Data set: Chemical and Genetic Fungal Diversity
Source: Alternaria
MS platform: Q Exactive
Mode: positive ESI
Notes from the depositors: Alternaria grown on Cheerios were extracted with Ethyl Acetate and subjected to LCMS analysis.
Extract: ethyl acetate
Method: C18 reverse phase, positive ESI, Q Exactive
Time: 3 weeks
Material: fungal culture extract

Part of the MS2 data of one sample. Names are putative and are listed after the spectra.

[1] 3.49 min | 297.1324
81.0697, 4 <C6H9+>
95.0853, 3 <C7H11+>
99.0802, 2
100.1119, 2
109.0646, 3 <C7H9O+>
111.0802, 6 <C7H11O+>
123.0802, 2
139.0388, 10 <C7H7O3+>
139.0751, 48 <C8H11O2+>
147.0799, 2
157.0492, 5 <C7H9O4+>
167.0699, 72 <C9H11O3+>
168.0737, 4
173.0956, 2
205.1218, 2
207.1010, 3
217.1218, 9 <C14H17O2+ (loss of CH4O4)>
223.1324, 34 <C13H19O3+ (loss of C2H2O3)>
224.1356, 3
233.1164, 6 <C14H17O3+ (loss of CH2O2 + H2O)>
243.1371, 2
251.1272, 66 <C14H19O4+ (loss of CH2O2)>
252.1307, 5
261.1114, 52 <C15H17O4+ (loss of 2 H2O)>
262.1147, 4
279.1216, 12 <C15H19O5+ (loss of H2O)>
279.2308, 3
297.1327, 100 <C15H21O6+ precursor>
[2] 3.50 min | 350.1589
56.0497, 7 <C3H6N+>
60.0445, 17 <C2H6NO+>
81.0334, 7 <C5H5O+>
81.0697, 44 <C6H9+>
95.0853, 53 <C7H11+>
98.0599, 7 <C5H8NO+>
98.0962, 72 <C6H12N+>
99.0802, 15 <C6H11O+>
123.0438, 39 <C7H7O2+>
123.0801, 100 <C8H11O+>
124.0835, 4
140.1067, 80 <C8H14NO+>
141.0907, 47 <C8H13O2+>
151.0386, 10 <C8H7O3+>
158.1172, 8 <C8H16NO2+>
167.0334, 11 <C8H7O4+>
169.0491, 66 <C8H9O4+>
177.0542, 5 <C10H9O3+>
182.1172, 27 <C10H16NO2+>
193.0492, 26 <C10H9O4+>
195.0284, 11 <C9H7O5+>
205.0491, 10 <C11H9O4+>
245.1165, 5 <C15H17O3+>
249.1116, 4 <C14H17O4+>
273.1116, 20 <C16H17O4+ (loss of C2H7NO2)>
291.1219, 27 <C16H19O5+ (loss of C2H5NO)>
308.1485, 8 <C16H22NO5+ (loss of C2H2O)>
350.1590, 32 <C18H24NO6+ precursor>
[3] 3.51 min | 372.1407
147.0648, 1
191.0311, 4 <C8H8NaO4+>
204.0990, 1
228.1225, 1
269.1142, 4 <C15H18NaO3+>
313.1037, 49 <C16H18NaO5+ (loss of C2H5NO)>
314.1072, 5
328.1509, 6 <C17H23NNaO4+ (loss of CO2)>
331.1143, 6 <C16H20NaO6+ (loss of C2H3N)>
372.1406, 100 <C18H23NNaO6+ precursor>
[4] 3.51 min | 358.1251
72.0807, 1
81.0697, 1 <C6H9+>
84.0806, 1
99.0439, 1
102.0913, 1
115.0388, 1
123.1165, 3 <C9H15+>
143.0938, 4
145.0495, 1
159.0648, 2 <C7H11O4+>
168.1017, 2 <C9H14NO2+>
181.1328, 1
184.1325, 1
190.0837, 1
191.0311, 2 <C8H8NaO4+>
202.1070, 2 <C9H16NO4+>
208.0948, 1 <C9H15NNaO3+>
212.0915, 1
216.1227, 4 <C10H18NO4+>
227.1385, 2
228.1455, 1
250.1539, 4
269.1138, 1 <C15H18NaO3+ (loss of C2H3NO3)>
313.1039, 25 <C16H18NaO5+ (loss of CH3NO)>
314.1064, 2
314.1364, 3 <C16H21NNaO4+ (loss of CO2)>
358.1251, 100 <C17H21NNaO6+ precursor>
[5] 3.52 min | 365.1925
81.0698, 1 <C6H9+>
153.0404, 1
177.0881, 1 <C9H14NaO2+>
189.1634, 1 <C14H21+>
193.0833, 1 <C9H14NaO3+>
195.0994, 1 <C9H16NaO3+>
279.1568, 1 <C14H24NaO4+ (loss of C4H6O2)>
329.1716, 1
329.2109, 1
347.1822, 13 <C18H28NaO5+ (loss of H2O)>
347.2178, 1
348.1851, 1
365.1927, 100 <C18H30NaO6+ precursor>
[6] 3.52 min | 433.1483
55.0544, 7 <C4H7+>
81.0697, 83 <C6H9+>
95.0853, 20 <C7H11+>
99.0803, 100 <C6H11O+>
123.0801, 14 <C8H11O+>
141.0907, 10 <C8H13O2+>
167.0335, 9 <C8H7O4+>
195.0284, 13 <C9H7O5+>
195.1489, 28
219.0646, 12 <C12H11O4+>
221.0077, 19
223.1436, 36
229.0491, 9 <C13H9O4+>
239.0181, 8 <C10H7O7+>
247.0595, 41 <C13H11O5+>
251.1390, 8
257.0439, 31 <C14H9O5+>
271.0601, 6 <C15H11O5+>
275.0545, 81 <C14H11O6+>
276.0581, 7
283.0234, 7
293.0648, 18 <C14H13O7+>
299.0548, 8 <C16H11O6+>
301.0340, 8 <C15H9O7+>
317.0651, 14 <C16H13O7+>
319.0441, 11 <C15H11O8+>
365.0892, 7
415.1372, 20 <C22H23O8+ (loss of H2O)>
[7] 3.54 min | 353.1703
72.0807, 11 <C4H10N+>
81.0698, 22 <C6H9+>
89.1072, 13 <C4H13N2+>
95.0853, 27 <C7H11+>
98.0962, 26 <C6H12N+>
99.0802, 10 <C6H11O+>
123.0438, 15 <C7H7O2+>
123.0802, 100 <C8H11O+>
124.0837, 8
126.0911, 60 <C7H12NO+>
141.0908, 7 <C8H13O2+>
168.1015, 44 <C9H14NO2+>
169.0492, 21 <C8H9O4+>
193.0493, 16 <C10H9O4+>
195.0285, 7 <C9H7O5+>
203.0700, 6 <C12H11O3+>
205.0490, 9 <C11H9O4+>
231.0647, 25
232.0677, 7
273.1115, 26 <C16H17O4+ (loss of CH8N2O2)>
289.1064, 72 <C16H17O5+ (loss of CH8N2O)>
290.1101, 29
291.1222, 29 <C16H19O5+ (loss of CH6N2O)>
307.1178, 8 <C16H19O6+ (loss of CH6N2)>
309.1047, 7
313.1027, 10
336.1435, 65 <C17H22NO6+ (loss of NH3)>
337.1464, 9
[8] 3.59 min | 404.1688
55.0545, 3 <C4H7+>
67.0542, 4 <C5H7+>
68.0494, 4 <C4H6N+>
81.0334, 8 <C5H5O+>
81.0697, 12 <C6H9+>
95.0853, 33 <C7H11+>
97.0395, 6
97.1010, 3 <C7H13+>
114.0547, 38 <C5H8NO2+>
123.0802, 22 <C8H11O+>
140.1067, 4 <C8H14NO+>
167.0335, 9 <C8H7O4+>
195.0284, 12 <C9H7O5+>
219.0646, 9 <C12H11O4+>
236.0912, 22 <C12H14NO4+>
236.1268, 6 <C13H18NO3+>
262.0704, 5 <C13H12NO5+>
282.0966, 32 <C13H16NO6+>
283.0997, 3
290.0658, 3 <C14H12NO6+>
308.0757, 6 <C14H14NO7+ (loss of C7H12)>
340.1528, 3 <C20H22NO4+ (loss of CH2O2 + H2O)>
358.1639, 30 <C20H24NO5+ (loss of CH2O2)>
359.1687, 5
376.1744, 5 <C20H26NO6+ (loss of CO)>
386.1591, 7 <C21H24NO6+ (loss of H2O)>
387.1548, 13
404.1691, 100 <C21H26NO7+ precursor>
[9] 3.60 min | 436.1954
71.0491, 2
81.0333, 3
81.0697, 6 <C6H9+>
95.0853, 13 <C7H11+>
114.0547, 18 <C5H8NO2+>
123.0801, 11 <C8H11O+>
140.1067, 2
219.0646, 4 <C12H11O4+>
236.0913, 10 <C12H14NO4+>
262.0706, 3
282.0965, 14 <C13H16NO6+>
290.0651, 2
303.1219, 4
306.0959, 3
308.0756, 6 <C14H14NO7+>
358.1639, 17 <C20H24NO5+ (loss of C2H6O3)>
376.1751, 2
386.1588, 3
404.1692, 100 <C21H26NO7+ (loss of CH4O)>
405.1725, 15
436.1898, 3
[10] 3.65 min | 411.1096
81.0697, 14 <C6H9+>
95.0853, 6 <C7H11+>
99.0803, 9 <C6H11O+>
101.0054, 6 <C4H5OS+>
123.0438, 100 <C7H7O2+>
123.0800, 10 <C8H11O+>
124.0471, 5
151.0387, 4
167.0335, 16 <C8H7O4+>
169.0492, 75 <C8H9O4+>
169.0672, 11 <C9H13OS+>
170.0526, 4
171.0835, 21 <C9H15OS+>
193.0492, 6 <C10H9O4+>
195.0285, 9 <C9H7O5+>
197.0627, 26 <C10H13O2S+>
215.0731, 27 <C10H15O3S+>
243.0680, 16 <C11H15O4S+>
249.0211, 4 <C12H9O4S+>
259.0053, 3
273.1117, 7 <C16H17O4+>
277.0159, 11 <C13H9O5S+>
295.0262, 11 <C13H11O6S+>
329.0833, 4 <C18H17O4S+ (loss of CH6O4)>
347.0940, 5 <C18H19O5S+ (loss of CH2O2 + H2O)>
365.1042, 9 <C18H21O6S+ (loss of CH2O2)>
393.1015, 4
411.1097, 26 <C19H23O8S+ precursor>
[11] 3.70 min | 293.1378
55.0545, 46 <C4H7+>
67.0542, 33 <C5H7+>
69.0698, 42 <C5H9+>
79.0541, 37 <C6H7+>
81.0697, 91 <C6H9+>
83.0854, 21 <C6H11+>
95.0854, 26 <C7H11+>
97.1010, 65 <C7H13+>
107.0853, 54 <C8H11+>
123.0438, 100 <C7H7O2+>
123.0801, 17 <C8H11O+>
125.0958, 100 <C8H13O+>
151.0386, 21 <C8H7O3+>
167.0335, 23 <C8H7O4+>
169.0492, 74 <C8H9O4+>
177.0543, 31 <C10H9O3+>
179.0336, 15 <C9H7O4+>
181.0492, 36 <C9H9O4+>
193.0492, 46 <C10H9O4+>
195.0284, 18 <C9H7O5+ (loss of C7H14)>
205.0492, 35 <C11H9O4+ (loss of C5H12O)>
207.1012, 26 <C12H15O3+ (loss of C4H6O2)>
229.0847, 16 <C14H13O3+ (loss of C2H8O2)>
257.0804, 77
275.0912, 25
275.1270, 38 <C16H19O4+ (loss of H2O)>
275.1995, 25
293.1364, 54 <C16H21O5+ precursor>
[12] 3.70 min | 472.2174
55.0545, 12 <C4H7+>
67.0542, 7 <C5H7+>
79.0541, 9 <C6H7+>
81.0697, 23 <C6H9+>
97.1010, 24 <C7H13+>
107.0854, 22 <C8H11+>
121.0394, 7
123.0438, 29 <C7H7O2+>
125.0959, 90 <C8H13O+>
137.0457, 12
143.1065, 9 <C8H15O2+>
151.0388, 11 <C8H7O3+>
151.0724, 6
167.0335, 19 <C8H7O4+>
169.0492, 45 <C8H9O4+>
181.0493, 14 <C9H9O4+>
193.0490, 11 <C10H9O4+>
195.0286, 27 <C9H7O5+>
205.0491, 10 <C11H9O4+>
207.1012, 5 <C12H15O3+>
225.1116, 7 <C12H17O4+>
247.0935, 25
275.1273, 30 <C16H19O4+>
293.1378, 100 <C16H21O5+>
294.1413, 12
303.1201, 7
411.1531, 6
427.1044, 9

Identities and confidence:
1 (297.1324): C15H21O6+; most likely C15H20O6 as [M+H]+. No structure assigned. Confidence 0.96.
2 (350.1589): The ion is C18H24NO6+. Confidence 0.99.
3 (372.1407): C18H23NNaO6+; most likely C18H23NO6 as [M+Na]+. No structure assigned. Confidence 0.97.
4 (358.1251): C17H21NNaO6+; most likely C17H21NO6 as [M+Na]+. No structure assigned.
5 (365.1925): C18H30NaO6+; most likely C18H30O6 as [M+Na]+. No structure assigned. Class: Fatty Acyls.
Structure candidates for C18H30O6 [M+Na]+, most likely first: CCC=CCC1OC(C(O)C=CC(O)CCCCC(=O)O)CC1O (12%) | 2,3-Dinor-6-keto-prostaglandin F1 a, CCCCCC(O)C=CC1C(O)CC(O)C1CC(=O)CCC(=O)O (9%) | none of these (79%)
6 (433.1483): C22H25O9+; most likely C22H24O9 as [M+H]+. No structure assigned. Confidence 0.94.
7 (353.1703): The ion is C17H25N2O6+.
8 (404.1688): C21H26NO7+; most likely C21H25NO7 as [M+H]+. No structure assigned. Confidence 0.94.
9 (436.1954): C22H30NO8+; most likely C22H29NO8 as [M+H]+. No structure assigned. Confidence 0.97.
10 (411.1096): C19H23O8S+; most likely C19H22O8S as [M+H]+. No structure assigned.
Structure candidates for C19H22O8S [M+H]+, most likely first: Cyclothiocurvularin A, CC1CCCC2SCC(O)(C(=O)O)C2C(=O)c2c(O)cc(O)cc2CC(=O)O1 (31%) | none of these (69%)
11 (293.1378): The ion is C16H21O5+. Confidence 1.00. Possibly an in-source product of 12.
12 (472.2174): C22H34NO10+; most likely C22H30O10 as [M+NH4]+. No structure assigned. Class: Organooxygen compounds. Confidence 1.00.
